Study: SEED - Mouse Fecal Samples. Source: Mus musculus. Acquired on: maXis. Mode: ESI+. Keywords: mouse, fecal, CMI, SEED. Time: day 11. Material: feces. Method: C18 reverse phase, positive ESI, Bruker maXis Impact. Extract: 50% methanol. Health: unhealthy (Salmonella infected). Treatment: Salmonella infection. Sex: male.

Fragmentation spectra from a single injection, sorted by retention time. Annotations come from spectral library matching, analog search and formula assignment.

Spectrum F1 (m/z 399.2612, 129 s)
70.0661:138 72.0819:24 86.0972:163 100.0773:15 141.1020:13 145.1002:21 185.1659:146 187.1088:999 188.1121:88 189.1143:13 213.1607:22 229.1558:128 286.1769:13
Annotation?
C19H35N4O5+; most likely C19H34N4O5 as [M+H]+. No structure assigned. Class: Polypeptides.
Fragment ions: m/z 70.0661 C4H8N+; m/z 86.0972 C5H12N+; m/z 185.1659 C10H21N2O+; m/z 187.1088 C8H15N2O3+; m/z 229.1558 C11H21N2O3+ loss of C8H14N2O2
Ranked candidates for C19H34N4O5 [M+H]+: CC(C)CC(N)C(=O)NC(C(=O)N1CCCC1C(=O)NC(C)C(=O)O)C(C)C (in silico) 0.06; CCC(C)C(N)C(=O)NC(C(=O)N1CCCC1C(=O)NC(C)C(=O)O)C(C)C (in silico) 0.04; CCC(C)C(NC(=O)C(N)C(C)C)C(=O)N1CCCC1C(=O)NC(C)C(=O)O (in silico) 0.04; something else 0.86

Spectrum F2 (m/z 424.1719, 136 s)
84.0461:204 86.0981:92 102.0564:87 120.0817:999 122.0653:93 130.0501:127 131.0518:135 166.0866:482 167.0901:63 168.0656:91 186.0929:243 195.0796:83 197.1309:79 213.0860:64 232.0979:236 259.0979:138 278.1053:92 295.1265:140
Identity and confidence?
C19H26N3O8+; most likely C19H25N3O8 as [M+H]+. No structure assigned. Class: Carboxylic acids and derivatives.
Fragment ions: m/z 102.0564 C4H8NO2+; m/z 120.0817 C8H10N+; m/z 130.0501 C5H8NO3+; m/z 166.0866 C9H12NO2+; m/z 168.0656 C8H10NO3+; m/z 186.0929 C12H12NO+; m/z 232.0979 C13H14NO3+ loss of C6H12N2O5; m/z 259.0979 C15H15O4+ loss of C4H11N3O4; m/z 278.1053 C14H16NO5+ loss of C5H10N2O3
Ranked candidates for C19H25N3O8 [M+H]+: NC(CCC(=O)NC(CCC(=O)NC(Cc1ccccc1)C(=O)O)C(=O)O)C(=O)O (in silico) 0.17; NC(CCC(=O)NC(CCC(=O)O)C(=O)NC(Cc1ccccc1)C(=O)O)C(=O)O (in silico) 0.03; something else 0.80

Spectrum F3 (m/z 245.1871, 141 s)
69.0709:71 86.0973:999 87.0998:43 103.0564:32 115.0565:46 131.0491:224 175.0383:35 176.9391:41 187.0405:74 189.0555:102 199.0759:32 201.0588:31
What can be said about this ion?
C12H25N2O3+; most likely C12H24N2O3 as [M+H]+. No structure assigned. Class: Carboxylic acids and derivatives.
Fragment ions: m/z 69.0709 C5H9+ loss of C7H16N2O3; m/z 86.0973 C5H12N+ loss of C7H13NO3; m/z 131.0491 C9H7O+ loss of C3H18N2O2

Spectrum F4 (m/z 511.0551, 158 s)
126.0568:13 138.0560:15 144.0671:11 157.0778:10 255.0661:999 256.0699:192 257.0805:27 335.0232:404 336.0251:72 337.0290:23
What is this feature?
C21H19O13S+; most likely C21H18O13S as [M+H]+. No structure assigned.
Fragment ions: m/z 255.0661 C15H11O4+; m/z 335.0232 C15H11O7S+ loss of C6H8O6
Ranked candidates for C21H18O13S [M+H]+: Daidzein 7-glucuronide-4'-sulfate, O=C(O)C1OC(Oc2ccc3c(=O)c(-c4ccc(OS(=O)(=O)O)cc4)coc3c2)C(O)C(O)C1O 0.23; Daidzein 4'-glucuronide-7-sulfate, O=C(O)C1OC(Oc2ccc(-c3coc4cc(OS(=O)(=O)O)ccc4c3=O)cc2)C(O)C(O)C1O 0.06; something else 0.71

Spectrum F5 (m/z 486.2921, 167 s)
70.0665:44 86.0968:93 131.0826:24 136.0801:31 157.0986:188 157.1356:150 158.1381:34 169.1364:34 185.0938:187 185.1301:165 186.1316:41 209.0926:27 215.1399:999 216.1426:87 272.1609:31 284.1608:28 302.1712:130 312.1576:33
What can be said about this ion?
C22H40N5O7+; most likely C22H39N5O7 as [M+H]+. No structure assigned. Class: Polypeptides.
Fragment ions: m/z 70.0665 C4H8N+; m/z 86.0968 C5H12N+; m/z 157.0986 C7H13N2O2+; m/z 185.0938 C8H13N2O3+; m/z 185.1301 C9H17N2O2+; m/z 215.1399 C10H19N2O3+; m/z 302.1712 C13H24N3O5+ loss of C9H16N2O2
Ranked candidates for C22H39N5O7 [M+H]+: CC(C)CC(N)C(=O)NC(C)C(=O)NC(CO)C(=O)N1CCCC1C(=O)NC(C(=O)O)C(C)C (in silico) 0.09; CC(C)CC(NC(=O)C(C)N)C(=O)NC(CO)C(=O)N1CCCC1C(=O)NC(C(=O)O)C(C)C (in silico) 0.03; something else 0.88

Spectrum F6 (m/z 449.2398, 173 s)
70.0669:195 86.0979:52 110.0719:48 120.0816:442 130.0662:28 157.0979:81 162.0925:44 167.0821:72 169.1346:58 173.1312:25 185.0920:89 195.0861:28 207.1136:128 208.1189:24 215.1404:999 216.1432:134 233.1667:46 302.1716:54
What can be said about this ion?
C22H33N4O6+; most likely C22H32N4O6 as [M+H]+. No structure assigned. Class: Polypeptides.
Fragment ions: m/z 86.0979 C5H12N+; m/z 110.0719 C5H8N3+; m/z 120.0816 C8H10N+; m/z 157.0979 C7H13N2O2+; m/z 162.0925 C10H12NO+; m/z 167.0821 C8H11N2O2+; m/z 169.1346 C9H17N2O+; m/z 185.0920 C8H13N2O3+; m/z 207.1136 C11H15N2O2+; m/z 215.1404 C10H19N2O3+; m/z 233.1667 C14H21N2O+; m/z 302.1716 C13H24N3O5+ loss of C9H9NO
Ranked candidates for C22H32N4O6 [M+H]+: CC(C)C(NC(=O)C1CCCN1C(=O)C(CO)NC(=O)C(N)Cc1ccccc1)C(=O)O (in silico) 0.17; CC(C)C(NC(=O)C1CCCN1C(=O)C(Cc1ccccc1)NC(=O)C(N)CO)C(=O)O (in silico) 0.03; something else 0.80

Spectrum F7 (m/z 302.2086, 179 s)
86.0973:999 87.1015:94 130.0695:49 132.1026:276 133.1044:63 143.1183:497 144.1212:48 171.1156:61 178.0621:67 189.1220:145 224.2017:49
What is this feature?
C14H28N3O4+; most likely C14H27N3O4 as [M+H]+. No structure assigned.
Fragment ions: m/z 86.0973 C5H12N+; m/z 132.1026 C6H14NO2+ loss of C8H14N2O2; m/z 143.1183 C7H15N2O+ loss of C7H13NO3
Ranked candidates for C14H27N3O4 [M+H]+: Gly-Ile-Ile, CCC(C)C(NC(=O)C(NC(=O)CN)C(C)CC)C(=O)O 0.17; Gly-Leu-Ile, CCC(C)C(NC(=O)C(CC(C)C)NC(=O)CN)C(=O)O 0.05; Gly-Ile-Leu, CCC(C)C(NC(=O)CN)C(=O)NC(CC(C)C)C(=O)O 0.04; something else 0.74

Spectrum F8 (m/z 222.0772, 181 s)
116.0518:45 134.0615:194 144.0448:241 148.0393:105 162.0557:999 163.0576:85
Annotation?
C11H12NO4+; most likely C11H11NO4 as [M+H]+. No structure assigned. Class: Indoles and derivatives.
Fragment ions: m/z 134.0615 C8H8NO+ loss of C3H4O3; m/z 144.0448 C9H6NO+ loss of C2H6O3; m/z 148.0393 C8H6NO2+ loss of C3H6O2; m/z 162.0557 C9H8NO2+ loss of C2H4O2
Ranked candidates for C11H11NO4 [M+H]+: Methyl 5-hydroxyoxindole-3-acetate, COC(=O)CC1C(=O)Nc2ccc(O)cc21 0.11; 3,5-dihydroxy-3-(2-oxopropyl)-1H-indol-2-one, CC(=O)CC1(O)C(=O)Nc2ccc(O)cc21 0.05; something else 0.84

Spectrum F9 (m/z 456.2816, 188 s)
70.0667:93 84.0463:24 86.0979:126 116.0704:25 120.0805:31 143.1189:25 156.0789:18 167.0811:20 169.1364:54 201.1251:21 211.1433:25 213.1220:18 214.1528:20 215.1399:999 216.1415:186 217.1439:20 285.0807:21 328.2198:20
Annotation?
Composition C21H38N5O6+; not identified further. Class: Polypeptides.
Fragment ions: m/z 86.0979 C5H12N+; m/z 215.1399 C10H19N2O3+

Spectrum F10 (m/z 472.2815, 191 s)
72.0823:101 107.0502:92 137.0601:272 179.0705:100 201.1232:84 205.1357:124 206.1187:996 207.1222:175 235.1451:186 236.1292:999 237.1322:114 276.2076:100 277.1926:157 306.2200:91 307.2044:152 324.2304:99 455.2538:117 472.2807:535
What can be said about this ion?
C26H38N3O5+; most likely C26H37N3O5 as [M+H]+. No structure assigned. Class: Phenols.
Fragment ions: m/z 107.0502 C7H7O+; m/z 137.0601 C8H9O2+; m/z 179.0705 C10H11O3+; m/z 205.1357 C12H17N2O+; m/z 206.1187 C12H16NO2+; m/z 235.1451 C13H19N2O2+; m/z 236.1292 C13H18NO3+; m/z 276.2076 C16H26N3O+ loss of C10H12O4; m/z 277.1926 C16H25N2O2+ loss of C10H13NO3; m/z 306.2200 C17H28N3O2+ loss of C9H10O3; m/z 307.2044 C17H27N2O3+ loss of C9H11NO2; m/z 324.2304 C17H30N3O3+ loss of C9H8O2; m/z 455.2538 C26H35N2O5+ loss of NH3; m/z 472.2807 precursor
Ranked candidates for C26H37N3O5 [M+H]+: COc1cc(CCC(=O)NCCCN(CCCCN)C(=O)CCc2ccc(O)cc2)ccc1O (in silico) 0.12; COc1cc(CCC(=O)N(CCCCN)CCCNC(=O)CCc2ccc(O)cc2)ccc1O (in silico) 0.05; something else 0.83

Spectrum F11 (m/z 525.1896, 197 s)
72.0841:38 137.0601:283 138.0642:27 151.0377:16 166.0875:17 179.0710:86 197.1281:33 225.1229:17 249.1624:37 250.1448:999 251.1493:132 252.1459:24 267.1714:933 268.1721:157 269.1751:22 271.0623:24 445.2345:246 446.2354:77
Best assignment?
C24H33N2O9S+; most likely C24H32N2O9S as [M+H]+. No structure assigned.
Fragment ions: m/z 137.0601 C8H9O2+; m/z 179.0710 C10H11O3+; m/z 250.1448 C14H20NO3+; m/z 267.1714 C14H23N2O3+; m/z 445.2345 C24H33N2O6+ loss of SO3
Ranked candidates for C24H32N2O9S [M+H]+: COc1cc(CCC(=O)NCCCCNC(=O)CCc2ccc(OS(=O)(=O)O)c(OC)c2)ccc1O (in silico) 0.22; something else 0.78

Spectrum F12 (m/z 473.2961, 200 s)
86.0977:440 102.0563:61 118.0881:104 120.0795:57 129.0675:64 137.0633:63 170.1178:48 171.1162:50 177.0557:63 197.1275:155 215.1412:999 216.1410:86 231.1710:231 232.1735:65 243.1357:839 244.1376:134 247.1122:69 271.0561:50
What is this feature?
C22H41N4O7+; most likely C22H40N4O7 as [M+H]+. No structure assigned.
Fragment ions: m/z 86.0977 C5H12N+; m/z 102.0563 C4H8NO2+; m/z 129.0675 C5H9N2O2+; m/z 170.1178 C9H16NO2+; m/z 177.0557 C10H9O3+; m/z 215.1412 C10H19N2O3+; m/z 231.1710 C11H23N2O3+; m/z 243.1357 C11H19N2O4+; m/z 247.1122 C18H15O+

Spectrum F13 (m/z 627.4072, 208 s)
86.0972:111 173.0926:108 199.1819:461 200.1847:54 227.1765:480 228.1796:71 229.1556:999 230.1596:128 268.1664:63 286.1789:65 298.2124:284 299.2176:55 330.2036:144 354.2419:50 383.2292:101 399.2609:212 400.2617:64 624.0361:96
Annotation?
C30H55N6O8+; most likely C30H54N6O8 as [M+H]+. No structure assigned. Class: Polypeptides.
Fragment ions: m/z 86.0972 C5H12N+; m/z 173.0926 C7H13N2O3+; m/z 199.1819 C11H23N2O+; m/z 227.1765 C12H23N2O2+; m/z 229.1556 C11H21N2O3+; m/z 268.1664 C13H22N3O3+; m/z 330.2036 C15H28N3O5+; m/z 354.2419 C18H32N3O4+

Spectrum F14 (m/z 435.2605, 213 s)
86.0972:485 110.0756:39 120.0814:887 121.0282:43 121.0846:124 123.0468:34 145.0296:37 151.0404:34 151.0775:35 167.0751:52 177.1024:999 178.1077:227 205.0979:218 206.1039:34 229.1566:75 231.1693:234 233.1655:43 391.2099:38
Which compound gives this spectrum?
C22H35N4O5+; most likely C22H34N4O5 as [M+H]+. No structure assigned. Class: Polypeptides.
Fragment ions: m/z 86.0972 C5H12N+; m/z 120.0814 C8H10N+; m/z 177.1024 C10H13N2O+; m/z 205.0979 C11H13N2O2+; m/z 229.1566 C11H21N2O3+; m/z 233.1655 C14H21N2O+
Ranked candidates for C22H34N4O5 [M+H]+: CC(C)CC(NC(=O)C(Cc1ccccc1)NC(=O)CN)C(=O)NC(C(=O)O)C(C)C (in silico) 0.18; something else 0.82

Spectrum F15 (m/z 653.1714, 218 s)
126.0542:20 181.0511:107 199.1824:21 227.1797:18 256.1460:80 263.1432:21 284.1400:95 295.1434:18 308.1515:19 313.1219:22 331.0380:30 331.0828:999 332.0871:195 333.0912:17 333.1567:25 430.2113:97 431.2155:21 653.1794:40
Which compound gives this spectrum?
Composition C29H33O17+; not identified further.
Fragment ions: m/z 181.0511 C9H9O4+; m/z 331.0828 C17H15O7+; m/z 653.1794 precursor

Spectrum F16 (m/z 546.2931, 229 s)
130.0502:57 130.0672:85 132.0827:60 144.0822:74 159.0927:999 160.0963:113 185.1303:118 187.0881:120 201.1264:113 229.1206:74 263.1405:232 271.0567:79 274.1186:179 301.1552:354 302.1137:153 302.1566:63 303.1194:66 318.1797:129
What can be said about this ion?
C27H40N5O7+; most likely C27H39N5O7 as [M+H]+. No structure assigned. Class: Polypeptides.
Fragment ions: m/z 130.0502 C5H8NO3+; m/z 144.0822 C10H10N+; m/z 159.0927 C10H11N2+; m/z 185.1303 C9H17N2O2+; m/z 187.0881 C11H11N2O+; m/z 201.1264 C12H15N3+•; m/z 229.1206 C10H17N2O4+; m/z 263.1405 C14H19N2O3+; m/z 274.1186 C14H16N3O3+; m/z 302.1137 C15H16N3O4+; m/z 318.1797 C12H24N5O5+

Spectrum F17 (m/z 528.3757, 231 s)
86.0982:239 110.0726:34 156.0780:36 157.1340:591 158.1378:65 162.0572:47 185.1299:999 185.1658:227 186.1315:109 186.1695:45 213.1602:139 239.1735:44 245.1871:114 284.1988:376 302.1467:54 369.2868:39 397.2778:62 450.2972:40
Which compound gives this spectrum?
C26H50N5O6+; most likely C26H49N5O6 as [M+H]+. No structure assigned.
Fragment ions: m/z 157.1340 C8H17N2O+; m/z 185.1299 C9H17N2O2+; m/z 185.1658 C10H21N2O+; m/z 213.1602 C11H21N2O2+; m/z 239.1735 C8H23N4O4+; m/z 245.1871 C12H25N2O3+; m/z 284.1988 C14H26N3O3+; m/z 302.1467 C11H20N5O5+; m/z 450.2972 C24H40N3O5+ loss of C2H10N2O

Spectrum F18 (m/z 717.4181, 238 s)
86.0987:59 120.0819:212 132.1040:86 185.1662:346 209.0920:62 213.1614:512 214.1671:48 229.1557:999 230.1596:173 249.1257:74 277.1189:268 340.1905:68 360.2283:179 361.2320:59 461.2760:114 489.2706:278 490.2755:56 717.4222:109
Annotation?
C36H57N6O9+; most likely C36H56N6O9 as [M+H]+. No structure assigned.
Fragment ions: m/z 120.0819 C8H10N+; m/z 185.1662 C10H21N2O+; m/z 213.1614 C11H21N2O2+; m/z 229.1557 C11H21N2O3+; m/z 249.1257 C13H17N2O3+; m/z 277.1189 C14H17N2O4+; m/z 717.4222 precursor

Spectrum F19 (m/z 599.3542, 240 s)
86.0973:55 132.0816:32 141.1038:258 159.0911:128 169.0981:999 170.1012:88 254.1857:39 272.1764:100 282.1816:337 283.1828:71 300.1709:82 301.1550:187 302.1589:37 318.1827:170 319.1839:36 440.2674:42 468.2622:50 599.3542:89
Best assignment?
C31H47N6O6+; most likely C31H46N6O6 as [M+H]+. No structure assigned. Class: Polypeptides.
Fragment ions: m/z 86.0973 C5H12N+; m/z 141.1038 C7H13N2O+; m/z 169.0981 C8H13N2O2+; m/z 272.1764 C16H22N3O+; m/z 318.1827 C17H24N3O3+; m/z 440.2674 C24H34N5O3+ loss of C7H13NO3; m/z 468.2622 C25H34N5O4+ loss of C6H13NO2

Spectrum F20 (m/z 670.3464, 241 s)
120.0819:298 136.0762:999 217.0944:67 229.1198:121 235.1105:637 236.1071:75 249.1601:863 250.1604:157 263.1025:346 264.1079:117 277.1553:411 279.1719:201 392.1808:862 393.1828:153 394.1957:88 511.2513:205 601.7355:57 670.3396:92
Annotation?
C34H48N5O9+; most likely C34H47N5O9 as [M+H]+. No structure assigned. Class: Carboxylic acids and derivatives.
Fragment ions: m/z 120.0819 C8H10N+; m/z 136.0762 C8H10NO+; m/z 217.0944 C7H13N4O4+; m/z 229.1198 C10H17N2O4+; m/z 235.1105 C12H15N2O3+; m/z 249.1601 C14H21N2O2+; m/z 250.1604 C18H20N+; m/z 277.1553 C15H21N2O3+; m/z 279.1719 C15H23N2O3+; m/z 392.1808 C14H26N5O8+; m/z 394.1957 C14H28N5O8+

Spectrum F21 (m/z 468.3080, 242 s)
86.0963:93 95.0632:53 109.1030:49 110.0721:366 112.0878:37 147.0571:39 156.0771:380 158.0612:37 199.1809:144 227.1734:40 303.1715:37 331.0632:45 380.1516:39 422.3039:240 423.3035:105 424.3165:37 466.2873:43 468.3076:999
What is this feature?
Composition C24H42N3O6+; not identified further.
Fragment ions: m/z 86.0963 C5H12N+; m/z 110.0721 C5H8N3+; m/z 112.0878 C5H10N3+; m/z 147.0571 C8H7N2O+; m/z 156.0771 C6H10N3O2+; m/z 158.0612 C10H8NO+; m/z 199.1809 C11H23N2O+; m/z 422.3039 C23H40N3O4+ loss of CH2O2; m/z 468.3076 precursor
Ranked candidates for C24H41N3O6 [M+H]+: O=C(O)CCCCCCCCCCCCCCCC(O)C(=O)NC(Cc1cnc[nH]1)C(=O)O (in silico) 0.10; CCCCCCCCC1OOC(CCCCCCCC(=O)NC(Cc2cnc[nH]2)C(=O)O)O1 (in silico) 0.05; something else 0.85

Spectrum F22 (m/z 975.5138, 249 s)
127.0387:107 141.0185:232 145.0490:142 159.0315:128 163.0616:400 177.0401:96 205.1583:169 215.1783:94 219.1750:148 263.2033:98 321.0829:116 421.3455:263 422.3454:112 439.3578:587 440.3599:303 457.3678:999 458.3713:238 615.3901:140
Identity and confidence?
C48H79O20+; most likely C48H78O20 as [M+H]+. No structure assigned.
Fragment ions: m/z 127.0387 C6H7O3+; m/z 141.0185 C6H5O4+; m/z 163.0616 C6H11O5+; m/z 177.0401 C6H9O6+; m/z 219.1750 C15H23O+; m/z 263.2033 C17H27O2+; m/z 321.0829 C12H17O10+; m/z 439.3578 C30H47O2+; m/z 457.3678 C30H49O3+; m/z 615.3901 C36H55O8+

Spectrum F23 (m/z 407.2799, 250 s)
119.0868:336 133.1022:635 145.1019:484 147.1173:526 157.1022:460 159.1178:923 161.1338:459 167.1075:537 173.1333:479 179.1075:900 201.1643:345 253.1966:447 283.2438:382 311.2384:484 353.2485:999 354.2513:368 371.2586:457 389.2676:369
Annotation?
C24H39O5+; most likely C24H38O5 as [M+H]+. No structure assigned. Class: Steroids and steroid derivatives.
Fragment ions: m/z 119.0868 C9H11+; m/z 133.1022 C10H13+; m/z 145.1019 C11H13+; m/z 147.1173 C11H15+; m/z 157.1022 C12H13+; m/z 159.1178 C12H15+; m/z 161.1338 C12H17+; m/z 167.1075 C10H15O2+; m/z 173.1333 C13H17+; m/z 179.1075 C11H15O2+; m/z 201.1643 C15H21+; m/z 283.2438 C21H31+ loss of C3H8O5; m/z 311.2384 C22H31O+ loss of C2H8O4; m/z 353.2485 C24H33O2+ loss of 3 H2O; m/z 371.2586 C24H35O3+ loss of 2 H2O

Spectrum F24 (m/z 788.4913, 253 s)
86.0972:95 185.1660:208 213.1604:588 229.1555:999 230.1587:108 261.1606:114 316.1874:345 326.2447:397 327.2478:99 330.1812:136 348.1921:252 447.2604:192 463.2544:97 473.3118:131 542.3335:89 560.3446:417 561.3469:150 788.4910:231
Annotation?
C40H66N7O9+; most likely C40H65N7O9 as [M+H]+. No structure assigned. Class: Polypeptides.
Fragment ions: m/z 86.0972 C5H12N+; m/z 185.1660 C10H21N2O+; m/z 213.1604 C11H21N2O2+; m/z 229.1555 C11H21N2O3+; m/z 261.1606 C15H21N2O2+; m/z 316.1874 C14H26N3O5+; m/z 326.2447 C17H32N3O3+; m/z 463.2544 C18H35N6O8+; m/z 788.4910 precursor

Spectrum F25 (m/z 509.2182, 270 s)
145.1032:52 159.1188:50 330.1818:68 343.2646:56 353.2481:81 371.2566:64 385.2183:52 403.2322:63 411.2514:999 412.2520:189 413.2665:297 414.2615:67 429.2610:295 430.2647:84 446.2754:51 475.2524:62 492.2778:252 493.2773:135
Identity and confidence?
C24H38NaO8S+; most likely C24H38O8S as [M+Na]+. No structure assigned. Class: Steroids and steroid derivatives.
Fragment ions: m/z 353.2481 C22H34NaO2+ loss of C2H4O6S; m/z 371.2566 C22H36NaO3+ loss of C2H2O5S; m/z 385.2183 C22H34NaO2S+ loss of C2H4O6; m/z 411.2514 C24H36NaO4+ loss of H2O4S; m/z 413.2665 C24H38NaO4+ loss of O4S; m/z 429.2610 C24H38NaO5+ loss of SO3
Ranked candidates for C24H38O8S [M+Na]+: CC(CCC(=O)O)C1CCC2C3C(O)CC4CC(OS(=O)(=O)O)CCC4(C)C3CC(=O)C12C (in silico) 0.13; CC(CCC(=O)O)C1CCC2C3C(OS(=O)(=O)O)CC4CC(=O)CCC4(C)C3CC(O)C12C 0.13; CC(CCC(=O)O)C1CCC2C3C(=O)CC4CC(O)CCC4(C)C3CC(OS(=O)(=O)O)C12C (in silico) 0.03; something else 0.71

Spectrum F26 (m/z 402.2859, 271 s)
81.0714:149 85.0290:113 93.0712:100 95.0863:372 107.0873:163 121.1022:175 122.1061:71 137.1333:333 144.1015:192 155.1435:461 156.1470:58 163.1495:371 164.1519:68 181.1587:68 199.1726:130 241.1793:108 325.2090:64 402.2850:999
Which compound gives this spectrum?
Composition C21H40NO6+; not identified further.
Fragment ions: m/z 85.0290 C4H5O2+; m/z 93.0712 C7H9+; m/z 95.0863 C7H11+; m/z 121.1022 C9H13+; m/z 137.1333 C10H17+; m/z 155.1435 C10H19O+; m/z 163.1495 C12H19+; m/z 181.1587 C12H21O+; m/z 402.2850 precursor

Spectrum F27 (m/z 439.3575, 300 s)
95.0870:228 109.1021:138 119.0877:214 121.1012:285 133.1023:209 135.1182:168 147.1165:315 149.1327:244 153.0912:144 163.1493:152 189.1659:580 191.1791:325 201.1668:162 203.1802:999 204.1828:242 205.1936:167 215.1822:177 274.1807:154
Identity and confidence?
Composition C30H47O2+; not identified further. Class: Prenol lipids.
Fragment ions: m/z 95.0870 C7H11+; m/z 109.1021 C8H13+; m/z 121.1012 C9H13+; m/z 133.1023 C10H13+; m/z 135.1182 C10H15+; m/z 149.1327 C11H17+; m/z 153.0912 C9H13O2+; m/z 163.1493 C12H19+; m/z 189.1659 C14H21+; m/z 203.1802 C15H23+

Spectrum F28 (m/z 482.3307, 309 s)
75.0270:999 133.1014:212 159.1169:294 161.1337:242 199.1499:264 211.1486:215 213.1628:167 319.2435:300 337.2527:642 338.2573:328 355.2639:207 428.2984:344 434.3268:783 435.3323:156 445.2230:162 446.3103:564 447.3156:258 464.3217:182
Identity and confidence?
C27H48NO4S+; most likely C27H47NO4S as [M+H]+. No structure assigned. Class: Steroids and steroid derivatives.
Fragment ions: m/z 75.0270 C3H7S+; m/z 133.1014 C10H13+; m/z 159.1169 C12H15+; m/z 161.1337 C12H17+; m/z 199.1499 C15H19+; m/z 211.1486 C16H19+; m/z 319.2435 C24H31+ loss of C3H17NO4S; m/z 337.2527 C24H33O+ loss of C3H15NO3S; m/z 355.2639 C24H35O2+ loss of C3H13NO2S; m/z 434.3268 C26H44NO4+ loss of CH4S; m/z 446.3103 C27H44NO2S+ loss of 2 H2O; m/z 464.3217 C27H46NO3S+ loss of H2O
Ranked candidates for C27H47NO4S [M+H]+: CSCCNC(=O)CCC(C)C1CCC2C3C(O)C(O)C4CC(O)CCC4(C)C3CCC12C 0.47; CSCCNC(=O)CCC(C)C1CCC2C3C(O)CC4CC(O)CCC4(C)C3CC(O)C12C 0.06; something else 0.47

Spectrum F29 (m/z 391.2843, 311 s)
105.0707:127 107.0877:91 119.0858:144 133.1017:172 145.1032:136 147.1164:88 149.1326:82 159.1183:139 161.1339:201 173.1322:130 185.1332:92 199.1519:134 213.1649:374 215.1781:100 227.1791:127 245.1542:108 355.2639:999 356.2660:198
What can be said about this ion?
Level 2: cholic acid | C24H40O5 | [M+H-H2O]+ | CC(CCC(=O)O)C1CCC2C3C(O)CC4CC(O)CCC4(C)C3CC(O)C12C The isomer Cygnocholic acid (CC(CCC(=O)O)C1CC(O)C2C3C(O)CC4CC(O)CCC4(C)C3CCC12C) fits about as well. Belongs to Steroids and steroid derivatives.
Fragment ions: m/z 105.0707 C8H9+; m/z 119.0858 C9H11+; m/z 133.1017 C10H13+; m/z 149.1326 C11H17+; m/z 159.1183 C12H15+; m/z 161.1339 C12H17+; m/z 185.1332 C14H17+; m/z 213.1649 C16H21+ loss of C8H18O4; m/z 245.1542 C16H21O2+ loss of C8H18O2; m/z 355.2639 C24H35O2+ loss of 2 H2O
